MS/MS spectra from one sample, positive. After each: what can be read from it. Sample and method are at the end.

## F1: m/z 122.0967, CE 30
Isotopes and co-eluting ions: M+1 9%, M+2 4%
- mz 79.0544 intens 1 <C6H7+ (C2H5N lost)>
- mz 81.0700 intens 1 <C6H9+ (C2H3N lost)>
- mz 107.0730 intens 1 <C7H9N+•>
- mz 122.0967 intens 100 <C8H12N+ precursor>
ID: Composition C8H12N+; not identified further. RT = 98 s

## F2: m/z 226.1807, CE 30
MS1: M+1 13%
- mz 81.0700 intens 29 <C6H9+>
- mz 83.0857 intens 22 <C6H11+>
- mz 95.0858 intens 27 <C7H11+>
- mz 97.1012 intens 15 <C7H13+>
- mz 107.0859 intens 20 <C8H11+>
- mz 121.1015 intens 13 <C9H13+>
- mz 163.1485 intens 31 <C12H19+ (CH5NO2 lost)>
- mz 173.1329 intens 21 <C13H17+ (2 H2O + NH3 lost)>
- mz 180.1751 intens 50 <C12H22N+ (CH2O2 lost)>
- mz 226.1806 intens 100 <C13H24NO2+ precursor>
ID: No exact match. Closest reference: Brassylic acid, O=C(O)CCCCCCCCCCCC(=O)O ([M+H-H2O]+ 227.1642), shifted by -0.9840 (+HN -O). Ion formula C13H24NO2+. Most simply O replaced by NH (such as acid to amide), position undetermined. Treat the relationship as a lead only. RT = 88 s

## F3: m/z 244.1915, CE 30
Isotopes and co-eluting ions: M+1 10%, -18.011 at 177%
- mz 81.0701 intens 6 <C6H9+>
- mz 83.0857 intens 13 <C6H11+>
- mz 95.0857 intens 5 <C7H11+>
- mz 97.1012 intens 4 <C7H13+>
- mz 107.0857 intens 5 <C8H11+>
- mz 163.1489 intens 20 <C12H19+ (CH7NO3 lost)>
- mz 180.1750 intens 21 <C12H22N+ (CH2O2 + H2O lost)>
- mz 181.1593 intens 12 <C12H21O+ (CH5NO2 lost)>
- mz 198.1856 intens 4 <C12H24NO+ (CH2O2 lost)>
- mz 226.1807 intens 100 <C13H24NO2+ (H2O lost)>
ID: Ion C13H26NO3+, likely [M+H]+ of C13H25NO3; structure open. Class: Fatty Acyls. RT = 95 s.
Candidates for C13H25NO3 [M+H]+, with the chance of each: 13-amino-13-oxotridecanoic acid, NC(=O)CCCCCCCCCCCC(=O)O (in silico): 0.21; not listed: 0.79

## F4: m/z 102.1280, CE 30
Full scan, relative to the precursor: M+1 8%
- mz 58.0655 intens 4 <C3H8N+ (C3H8 lost)>
- mz 60.0811 intens 35 <C3H10N+ (C3H6 lost)>
- mz 74.0965 intens 11 <C4H12N+ (C2H4 lost)>
- mz 102.1280 intens 100 <C6H16N+ precursor>
ID: Composition C6H16N+; not identified further. Class: Organonitrogen compounds. RT = 100 s

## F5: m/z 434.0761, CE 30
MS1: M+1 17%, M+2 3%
- mz 163.0393 intens 100 <C9H7O3+>
- mz 242.9965 intens 52 <C9H7O6S+>
- mz 337.0925 intens 6 <C16H17O8+ (H3NO3S lost)>
ID: Composition C16H20NO11S+; not identified further. Class: Cinnamic acids and derivatives. RT = 99 s

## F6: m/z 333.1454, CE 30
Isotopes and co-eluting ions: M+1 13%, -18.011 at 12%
- mz 55.9462 intens 9
- mz 151.0978 intens 9 <C6H15O4+>
- mz 209.1086 intens 10 <C14H13N2+>
- mz 241.0973 intens 51 <C14H13N2O2+ (C3H8O3 lost)>
- mz 255.1130 intens 89 <C15H15N2O2+ (C2H6O3 lost)>
- mz 279.7631 intens 11
- mz 283.1077 intens 100 <C16H15N2O3+ (CH6O2 lost)>
- mz 301.1186 intens 77 <C16H17N2O4+ (CH4O lost)>
- mz 301.1553 intens 37
- mz 333.1454 intens 17 <C17H21N2O5+ precursor>
ID: Ion C17H21N2O5+, likely [M+H]+ of C17H20N2O5; structure open. RT = 97 s

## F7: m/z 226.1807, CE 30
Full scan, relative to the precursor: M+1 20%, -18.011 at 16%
- mz 67.0544 intens 30 <C5H7+>
- mz 81.0701 intens 67 <C6H9+>
- mz 83.0858 intens 25 <C6H11+>
- mz 93.0702 intens 24 <C7H9+>
- mz 95.0857 intens 56 <C7H11+>
- mz 107.0860 intens 32 <C8H11+>
- mz 163.1483 intens 33 <C12H19+ (CH5NO2 lost)>
- mz 173.1330 intens 47 <C13H17+ (2 H2O + NH3 lost)>
- mz 180.1752 intens 39 <C12H22N+ (CH2O2 lost)>
- mz 226.1806 intens 100 <C13H24NO2+ precursor>
ID: Composition C13H24NO2+; not identified further. RT = 94 s

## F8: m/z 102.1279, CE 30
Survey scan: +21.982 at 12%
- mz 58.0655 intens 4 <C3H8N+ (C3H8 lost)>
- mz 60.0811 intens 34 <C3H10N+ (C3H6 lost)>
- mz 74.0965 intens 12 <C4H12N+ (C2H4 lost)>
- mz 102.1279 intens 100 <C6H16N+ precursor>
ID: Composition C6H16N+; not identified further. Class: Organonitrogen compounds. RT = 86 s

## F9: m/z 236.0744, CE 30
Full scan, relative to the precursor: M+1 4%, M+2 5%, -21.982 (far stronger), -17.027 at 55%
- mz 72.9831 intens 6
- mz 141.0005 intens 12 <C6H5O2S+ (piece *S(=O)(=O)c1ccccc1)>
- mz 161.0898 intens 6
- mz 182.1001 intens 6
- mz 190.0861 intens 10 <C11H12NO2+ (CH2S lost)>
- mz 215.8273 intens 5
- mz 219.0478 intens 100 <C12H11O2S+ (NH3 lost)>
ID: Best structure, with high confidence: Diphenylsulfone, O=S(=O)(c1ccccc1)c1ccccc1 (C12H10O2S, [M+NH4]+). Class: Benzene and substituted derivatives. RT = 98 s.
Candidates for C12H10O2S [M+NH4]+, with the chance of each: Diphenylsulfone, O=S(=O)(c1ccccc1)c1ccccc1: 0.92; not listed: 0.08

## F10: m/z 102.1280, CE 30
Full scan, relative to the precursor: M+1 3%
- mz 58.0655 intens 4 <C3H8N+ (C3H8 lost)>
- mz 60.0811 intens 39 <C3H10N+ (C3H6 lost)>
- mz 74.0603 intens 2
- mz 74.0967 intens 11 <C4H12N+ (C2H4 lost)>
- mz 102.1280 intens 100 <C6H16N+ precursor>
ID: Composition C6H16N+; not identified further. RT = 89 s

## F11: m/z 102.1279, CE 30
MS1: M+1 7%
- mz 58.0655 intens 6 <C3H8N+ (C3H8 lost)>
- mz 60.0811 intens 38 <C3H10N+ (C3H6 lost)>
- mz 74.0601 intens 2
- mz 74.0964 intens 9 <C4H12N+ (C2H4 lost)>
- mz 102.1279 intens 100 <C6H16N+ precursor>
ID: Composition C6H16N+; not identified further. Class: Organonitrogen compounds. RT = 97 s

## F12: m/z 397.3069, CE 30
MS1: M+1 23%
- mz 109.1014 intens 4 <C8H13+>
- mz 154.1229 intens 100 <C9H16NO+>
- mz 171.1495 intens 86 <C9H19N2O+>
- mz 210.1855 intens 24 <C13H24NO+>
- mz 227.2127 intens 9 <C13H27N2O+>
- mz 272.1287 intens 8
- mz 361.2823 intens 13
- mz 379.2977 intens 15
- mz 397.3062 intens 11 <C22H41N2O4+ precursor>
ID: Composition C22H41N2O4+; not identified further. RT = 97 s

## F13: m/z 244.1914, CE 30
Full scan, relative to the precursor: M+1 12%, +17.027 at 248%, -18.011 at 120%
- mz 81.0698 intens 8 <C6H9+>
- mz 83.0855 intens 8 <C6H11+>
- mz 95.0856 intens 8 <C7H11+>
- mz 97.1014 intens 7 <C7H13+>
- mz 123.0442 intens 7 <C7H7O2+>
- mz 163.1484 intens 16 <C12H19+ (CH7NO3 lost)>
- mz 164.0431 intens 16
- mz 180.1753 intens 21 <C12H22N+ (CH2O2 + H2O lost)>
- mz 181.1585 intens 12 <C12H21O+ (CH5NO2 lost)>
- mz 226.1808 intens 100 <C13H24NO2+ (H2O lost)>
ID: Ion C13H26NO3+, likely [M+H]+ of C13H25NO3; structure open. Class: Fatty Acyls. RT = 90 s.
Candidates for C13H25NO3 [M+H]+, with the chance of each: 13-amino-13-oxotridecanoic acid, NC(=O)CCCCCCCCCCCC(=O)O (in silico): 0.21; not listed: 0.79

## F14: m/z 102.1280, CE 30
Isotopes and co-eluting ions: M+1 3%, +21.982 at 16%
- mz 58.0655 intens 6 <C3H8N+ (C3H8 lost)>
- mz 60.0811 intens 35 <C3H10N+ (C3H6 lost)>
- mz 74.0600 intens 2
- mz 74.0965 intens 9 <C4H12N+ (C2H4 lost)>
- mz 102.1279 intens 100 <C6H16N+ precursor>
ID: Composition C6H16N+; not identified further. Class: Organonitrogen compounds. RT = 93 s

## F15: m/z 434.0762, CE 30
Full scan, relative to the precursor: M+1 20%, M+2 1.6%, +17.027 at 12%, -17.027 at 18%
- mz 163.0393 intens 100 <C9H7O3+>
- mz 242.9964 intens 45 <C9H7O6S+>
- mz 337.0924 intens 6 <C16H17O8+ (H3NO3S lost)>
ID: Ion C16H20NO11S+, likely [M+NH4]+ of C16H16O11S; structure open. Class: Cinnamic acids and derivatives. RT = 87 s

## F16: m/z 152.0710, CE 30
- mz 110.0603 intens 58 <C6H8NO+ (C2H2O lost)>
- mz 134.0602 intens 4 <C8H8NO+ (H2O lost)>
- mz 152.0710 intens 100 <C8H10NO2+ precursor>
ID: Composition C8H10NO2+; not identified further. May be an in-source fragment. RT = 99 s

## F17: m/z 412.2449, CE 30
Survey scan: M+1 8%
- mz 70.0652 intens 18 <C4H8N+>
- mz 86.0966 intens 98 <C5H12N+>
- mz 116.0708 intens 100 <C5H10NO2+>
- mz 156.1029 intens 8 <C8H14NO2+>
- mz 395.0792 intens 5
ID: Ion C20H34N3O6+, likely [M+H]+ of C20H33N3O6; structure open. Class: Carboxylic acids and derivatives. RT = 98 s

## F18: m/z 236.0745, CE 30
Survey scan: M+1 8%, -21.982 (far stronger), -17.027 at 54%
- mz 60.0418 intens 4
- mz 95.0491 intens 6 <C6H7O+>
- mz 141.0004 intens 24 <C6H5O2S+ (C6H9N lost)>
- mz 190.0866 intens 21 <C11H12NO2+ (CH2S lost)>
- mz 218.0801 intens 9
- mz 219.0478 intens 100 <C12H11O2S+ (NH3 lost)>
ID: Composition C12H14NO2S+; not identified further. Class: Benzene and substituted derivatives. RT = 94 s

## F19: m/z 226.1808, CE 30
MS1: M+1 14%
- mz 67.0546 intens 22
- mz 81.0700 intens 55 <C6H9+>
- mz 83.0857 intens 29 <C6H11+>
- mz 93.0701 intens 23 <C7H9+>
- mz 95.0858 intens 52 <C7H11+>
- mz 107.0859 intens 37 <C8H11+>
- mz 163.1484 intens 42 <C12H19+ (CH5NO2 lost)>
- mz 173.1333 intens 50 <C13H17+ (2 H2O + NH3 lost)>
- mz 180.1752 intens 48 <C12H22N+ (CH2O2 lost)>
- mz 226.1808 intens 100 <C13H24NO2+ precursor>
ID: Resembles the [M+H-H2O]+ spectrum of Brassylic acid (O=C(O)CCCCCCCCCCCC(=O)O, m/z 227.1642); the precursor differs by +HN -O. Ion formula C13H24NO2+. The link is tentative. RT = 98 s

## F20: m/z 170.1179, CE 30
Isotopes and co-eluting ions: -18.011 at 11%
- mz 55.0547 intens 32 <C4H7+>
- mz 83.0857 intens 69 <C6H11+ (C3H5NO2 lost)>
- mz 92.0497 intens 31 <C6H6N+ (C3H10O2 lost)>
- mz 97.1015 intens 87 <C7H13+ (C2H3NO2 lost)>
- mz 107.0858 intens 81 <C8H11+ (CH5NO2 lost)>
- mz 124.1125 intens 48 <C8H14N+ (CH2O2 lost)>
- mz 125.0964 intens 96 <C8H13O+ (CH3NO lost)>
- mz 135.0806 intens 51 <C9H11O+ (H2O + NH3 lost)>
- mz 142.1230 intens 36 <C8H16NO+ (CO lost)>
- mz 170.1178 intens 100 <C9H16NO2+ precursor>
ID: Composition C9H16NO2+; not identified further. RT = 96 s

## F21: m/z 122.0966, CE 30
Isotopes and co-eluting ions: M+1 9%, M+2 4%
- mz 79.0544 intens 1 <C6H7+ (C2H5N lost)>
- mz 81.0700 intens 1 <C6H9+ (C2H3N lost)>
- mz 107.0732 intens 1 <C7H9N+•>
- mz 122.0966 intens 100 <C8H12N+ precursor>
ID: Composition C8H12N+; not identified further. RT = 91 s

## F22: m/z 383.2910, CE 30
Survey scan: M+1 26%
- mz 154.1230 intens 57 <C9H16NO+>
- mz 157.1336 intens 17 <C8H17N2O+>
- mz 171.1495 intens 40 <C9H19N2O+>
- mz 196.1699 intens 100 <C12H22NO+>
- mz 210.1857 intens 88 <C13H24NO+>
- mz 213.1958 intens 37 <C12H25N2O+>
- mz 227.2120 intens 25 <C13H27N2O+>
- mz 347.2689 intens 17
- mz 365.2810 intens 24 <C21H37N2O3+ (H2O lost)>
- mz 383.2897 intens 21 <C21H39N2O4+ precursor>
ID: Ion C21H39N2O4+, likely [M+H]+ of C21H38N2O4; structure open. RT = 99 s

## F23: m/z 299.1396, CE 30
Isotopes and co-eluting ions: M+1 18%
- mz 140.0711 intens 4 <C7H10NO2+>
- mz 182.1178 intens 3
- mz 212.1309 intens 3 <C14H16N2+•>
- mz 225.1020 intens 3 <C14H13N2O+ (C3H6O2 lost)>
- mz 240.1258 intens 3 <C15H16N2O+•>
- mz 254.0100 intens 3
- mz 257.1295 intens 3 <C15H17N2O2+ (C2H2O lost)>
- mz 271.1443 intens 17 <C16H19N2O2+ (CO lost)>
- mz 284.1171 intens 5 <C16H16N2O3+•>
- mz 299.1397 intens 100 <C17H19N2O3+ precursor>
ID: Best ion formula, uncertain: C17H19N2O3+. RT = 96 s

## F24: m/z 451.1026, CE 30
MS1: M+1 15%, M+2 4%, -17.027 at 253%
- mz 163.0394 intens 100 <C9H7O3+>
- mz 200.1449 intens 7 <C14H18N+>
- mz 208.0970 intens 6 <C11H14NO3+>
- mz 224.2082 intens 6
- mz 242.9961 intens 22 <C9H7O6S+>
- mz 266.1215 intens 5 <C14H20NO2S+>
- mz 337.0915 intens 31
- mz 354.1201 intens 13 <C16H20NO8+ (H3NO3S lost)>
- mz 376.9046 intens 5
- mz 417.0487 intens 25
ID: Composition C16H23N2O11S+; not identified further. This ion alone may not settle the call. RT = 83 s

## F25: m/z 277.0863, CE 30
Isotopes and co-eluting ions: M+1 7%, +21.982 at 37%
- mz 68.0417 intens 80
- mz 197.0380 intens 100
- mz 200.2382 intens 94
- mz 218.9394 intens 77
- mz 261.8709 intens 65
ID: No annotation. RT = 100 s

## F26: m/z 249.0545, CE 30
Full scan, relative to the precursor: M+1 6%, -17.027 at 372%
- mz 152.0709 intens 100 <C8H10NO2+ (piece *Oc1ccc(NC(C)=O)cc1)>
- mz 232.0281 intens 96 <C8H10NO5S+ (NH3 lost)>
ID: Best structure, with high confidence: Paracetamol sulfate, CC(=O)Nc1ccc(OS(=O)(=O)O)cc1 (C8H9NO5S, [M+NH4]+). Class: Organic sulfuric acids and derivatives. RT = 100 s.
Candidates for C8H9NO5S [M+NH4]+, with the chance of each: Paracetamol sulfate, CC(=O)Nc1ccc(OS(=O)(=O)O)cc1: 0.96; not listed: 0.04

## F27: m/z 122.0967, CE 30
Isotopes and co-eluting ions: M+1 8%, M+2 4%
- mz 79.0545 intens 1 <C6H7+ (C2H5N lost)>
- mz 81.0700 intens 1 <C6H9+ (C2H3N lost)>
- mz 107.0732 intens 1 <C7H9N+•>
- mz 122.0966 intens 100 <C8H12N+ precursor>
ID: Composition C8H12N+; not identified further. RT = 88 s

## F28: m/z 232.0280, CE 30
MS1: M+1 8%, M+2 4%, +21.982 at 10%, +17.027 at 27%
- mz 110.0602 intens 11 <C6H8NO+>
- mz 152.0709 intens 100 <C8H10NO2+ (SO3 lost)>
- mz 232.0279 intens 20 <C8H10NO5S+ precursor>
ID: Composition C8H10NO5S+; not identified further. Class: Organic sulfuric acids and derivatives. RT = 97 s

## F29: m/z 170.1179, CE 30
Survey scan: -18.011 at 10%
- mz 55.0546 intens 24 <C4H7+>
- mz 83.0856 intens 44 <C6H11+ (C3H5NO2 lost)>
- mz 92.0496 intens 20 <C6H6N+ (C3H10O2 lost)>
- mz 97.1015 intens 59 <C7H13+ (C2H3NO2 lost)>
- mz 107.0856 intens 42 <C8H11+ (CH5NO2 lost)>
- mz 124.1125 intens 26 <C8H14N+ (CH2O2 lost)>
- mz 125.0964 intens 57 <C8H13O+ (CH3NO lost)>
- mz 142.1234 intens 27 <C8H16NO+ (CO lost)>
- mz 153.0913 intens 27 <C9H13O2+ (NH3 lost)>
- mz 170.1174 intens 100 <C9H16NO2+ precursor>
ID: Composition C9H16NO2+; not identified further. RT = 100 s

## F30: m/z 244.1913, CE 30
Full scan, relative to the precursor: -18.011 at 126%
- mz 81.0701 intens 13 <C6H9+>
- mz 83.0857 intens 13 <C6H11+>
- mz 97.1013 intens 11 <C7H13+>
- mz 121.1013 intens 5 <C9H13+>
- mz 163.1487 intens 16 <C12H19+ (CH7NO3 lost)>
- mz 164.0427 intens 6
- mz 180.1752 intens 22 <C12H22N+ (CH2O2 + H2O lost)>
- mz 181.1588 intens 11 <C12H21O+ (CH5NO2 lost)>
- mz 198.1858 intens 5 <C12H24NO+ (CH2O2 lost)>
- mz 226.1807 intens 100 <C13H24NO2+ (H2O lost)>
ID: Ion C13H26NO3+, likely [M+H]+ of C13H25NO3; structure open. RT = 99 s.
Candidates for C13H25NO3 [M+H]+, with the chance of each: 13-amino-13-oxotridecanoic acid, NC(=O)CCCCCCCCCCCC(=O)O (in silico): 0.21; not listed: 0.79

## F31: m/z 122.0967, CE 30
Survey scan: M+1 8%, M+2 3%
- mz 79.0544 intens 1 <C6H7+ (C2H5N lost)>
- mz 81.0700 intens 1 <C6H9+ (C2H3N lost)>
- mz 107.0732 intens 1 <C7H9N+•>
- mz 122.0966 intens 100 <C8H12N+ precursor>
ID: Composition C8H12N+; not identified further. RT = 84 s

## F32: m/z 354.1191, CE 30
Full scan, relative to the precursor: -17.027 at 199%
- mz 163.0393 intens 100 <C9H7O3+>
- mz 181.0504 intens 6 <C9H9O4+>
- mz 337.0920 intens 8 <C16H17O8+ (NH3 lost)>
ID: Ion C16H20NO8+, likely [M+NH4]+ of C16H16O8; structure open. Class: Cinnamic acids and derivatives. RT = 84 s

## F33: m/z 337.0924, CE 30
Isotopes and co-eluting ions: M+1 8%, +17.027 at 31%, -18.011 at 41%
- mz 111.0444 intens 15 <C6H7O2+>
- mz 129.0549 intens 7 <C6H9O3+>
- mz 163.0393 intens 100 <C9H7O3+>
- mz 181.0500 intens 24 <C9H9O4+>
- mz 337.0911 intens 7 <C16H17O8+ precursor>
ID: Composition C16H17O8+; not identified further. RT = 85 s

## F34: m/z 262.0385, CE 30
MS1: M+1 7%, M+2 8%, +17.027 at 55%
- mz 108.0446 intens 42 <C6H6NO+>
- mz 140.0709 intens 11 <C7H10NO2+>
- mz 150.0555 intens 5 <C8H8NO2+>
- mz 182.0816 intens 100 <C9H12NO3+ (SO3 lost)>
- mz 262.0389 intens 20 <C9H12NO6S+ precursor>
ID: Composition C9H12NO6S+; not identified further. Class: Organic sulfuric acids and derivatives. RT = 98 s

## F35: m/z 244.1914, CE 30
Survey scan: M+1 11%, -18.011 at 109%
- mz 81.0701 intens 7 <C6H9+>
- mz 83.0857 intens 7 <C6H11+>
- mz 95.0857 intens 5 <C7H11+>
- mz 97.1014 intens 5 <C7H13+>
- mz 107.0858 intens 4 <C8H11+>
- mz 163.1485 intens 14 <C12H19+ (CH7NO3 lost)>
- mz 180.1751 intens 20 <C12H22N+ (CH2O2 + H2O lost)>
- mz 181.1592 intens 6 <C12H21O+ (CH5NO2 lost)>
- mz 198.1856 intens 6 <C12H24NO+ (CH2O2 lost)>
- mz 226.1806 intens 100 <C13H24NO2+ (H2O lost)>
ID: Ion C13H26NO3+, likely [M+H]+ of C13H25NO3; structure open. Class: Fatty Acyls. RT = 83 s.
Candidates for C13H25NO3 [M+H]+, with the chance of each: 13-amino-13-oxotridecanoic acid, NC(=O)CCCCCCCCCCCC(=O)O (in silico): 0.21; not listed: 0.79

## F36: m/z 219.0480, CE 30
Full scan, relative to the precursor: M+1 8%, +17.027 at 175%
- mz 53.0390 intens 16 <C4H5+>
- mz 89.0598 intens 8
- mz 95.0494 intens 78 <C6H7O+>
- mz 105.0450 intens 24
- mz 141.0007 intens 95 <C6H5O2S+ (C6H6 lost)>
- mz 219.0479 intens 100 <C12H11O2S+ precursor>
ID: Composition C12H11O2S+; not identified further. RT = 96 s

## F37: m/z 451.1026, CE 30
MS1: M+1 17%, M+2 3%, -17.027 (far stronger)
- mz 50.0354 intens 6
- mz 160.9513 intens 6
- mz 163.0394 intens 100 <C9H7O3+>
- mz 166.1994 intens 6
- mz 178.9327 intens 7
- mz 201.9709 intens 9
- mz 242.9969 intens 63 <C9H7O6S+>
- mz 337.0922 intens 11
- mz 360.9250 intens 7
ID: Composition C16H23N2O11S+; not identified further. This ion alone may not settle the call. RT = 88 s

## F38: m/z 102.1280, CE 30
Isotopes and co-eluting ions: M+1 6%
- mz 58.0655 intens 5 <C3H8N+ (C3H8 lost)>
- mz 60.0811 intens 36 <C3H10N+ (C3H6 lost)>
- mz 74.0602 intens 2
- mz 74.0965 intens 12 <C4H12N+ (C2H4 lost)>
- mz 102.1280 intens 100 <C6H16N+ precursor>
ID: Composition C6H16N+; not identified further. Class: Organonitrogen compounds. RT = 83 s

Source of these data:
Organism or sample type: Homo sapiens
Instrument: Thermo Q Exactive Plus Orbitrap
Material: jejunum lumen supernatant
Method: HILIC, positive mode
Time: time point 15
Sample metadata: factor: Time point 15
Data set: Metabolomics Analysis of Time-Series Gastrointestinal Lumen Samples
